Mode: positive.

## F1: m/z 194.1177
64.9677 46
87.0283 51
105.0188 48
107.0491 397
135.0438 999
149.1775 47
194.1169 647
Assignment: Composition C11H16NO2+; not identified further. It comes off at 14.8 min.
Peaks: 194.1169 C11H16NO2+ precursor; 135.0438 C8H7O2+ (loss of C3H9N); 107.0491 C7H7O+ (loss of C4H9NO)

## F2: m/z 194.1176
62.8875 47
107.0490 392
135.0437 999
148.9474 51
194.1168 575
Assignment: Composition C11H16NO2+; not identified further. It comes off at 14.9 min.
Peaks: 194.1168 C11H16NO2+ precursor; 135.0437 C8H7O2+ (loss of C3H9N); 107.0490 C7H7O+ (loss of C4H9NO)

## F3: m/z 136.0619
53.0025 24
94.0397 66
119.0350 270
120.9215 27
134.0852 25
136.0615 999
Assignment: Composition C5H6N5+; not identified further. Class: Imidazopyrimidines. It comes off at 15.0 min.
Peaks: 136.0615 C5H6N5+ precursor; 119.0350 C5H3N4+ (loss of NH3); 94.0397 C4H4N3+ (loss of CH2N2)

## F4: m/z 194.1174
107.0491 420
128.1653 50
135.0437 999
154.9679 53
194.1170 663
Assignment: Composition C11H16NO2+; not identified further. It comes off at 15.0 min.
Peaks: 194.1170 C11H16NO2+ precursor; 135.0437 C8H7O2+ (loss of C3H9N); 107.0491 C7H7O+ (loss of C4H9NO)

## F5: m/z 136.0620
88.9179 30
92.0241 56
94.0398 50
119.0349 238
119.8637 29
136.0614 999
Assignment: Composition C5H6N5+; not identified further. It comes off at 14.8 min.
Peaks: 136.0614 C5H6N5+ precursor; 119.0349 C5H3N4+ (loss of NH3); 94.0398 C4H4N3+ (loss of CH2N2); 92.0241 C4H2N3+ (loss of CH4N2)

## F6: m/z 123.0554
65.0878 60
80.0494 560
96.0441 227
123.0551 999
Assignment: Likely formula C6H6N2O ([M+H]+, ion C6H7N2O+). It comes off at 14.8 min.
Possible structures for C6H6N2O [M+H]+ (probability): Nicotinamide, NC(=O)c1cccnc1: 0.48; Isonicotinamide, NC(=O)c1ccncc1: 0.21; something else: 0.31
Peaks: 123.0551 C6H7N2O+ precursor; 96.0441 C5H6NO+ (loss of HCN); 80.0494 C5H6N+ (loss of HNCO)

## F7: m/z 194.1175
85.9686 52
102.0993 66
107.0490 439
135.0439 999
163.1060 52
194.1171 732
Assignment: Composition C11H16NO2+; not identified further. It comes off at 14.7 min.
Peaks: 194.1171 C11H16NO2+ precursor; 135.0439 C8H7O2+ (loss of C3H9N); 107.0490 C7H7O+ (loss of C4H9NO)

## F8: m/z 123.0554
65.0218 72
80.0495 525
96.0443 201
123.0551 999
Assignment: Likely formula C6H6N2O ([M+H]+, ion C6H7N2O+). It comes off at 14.7 min.
Possible structures for C6H6N2O [M+H]+ (probability): Nicotinamide, NC(=O)c1cccnc1: 0.48; Isonicotinamide, NC(=O)c1ccncc1: 0.22; something else: 0.30
Peaks: 123.0551 C6H7N2O+ precursor; 96.0443 C5H6NO+ (loss of HCN); 80.0495 C5H6N+ (loss of HNCO)

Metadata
Instrument: Thermo Fusion
Run type: standard
Material: metabolite standards
Method: positive ion mode
Study: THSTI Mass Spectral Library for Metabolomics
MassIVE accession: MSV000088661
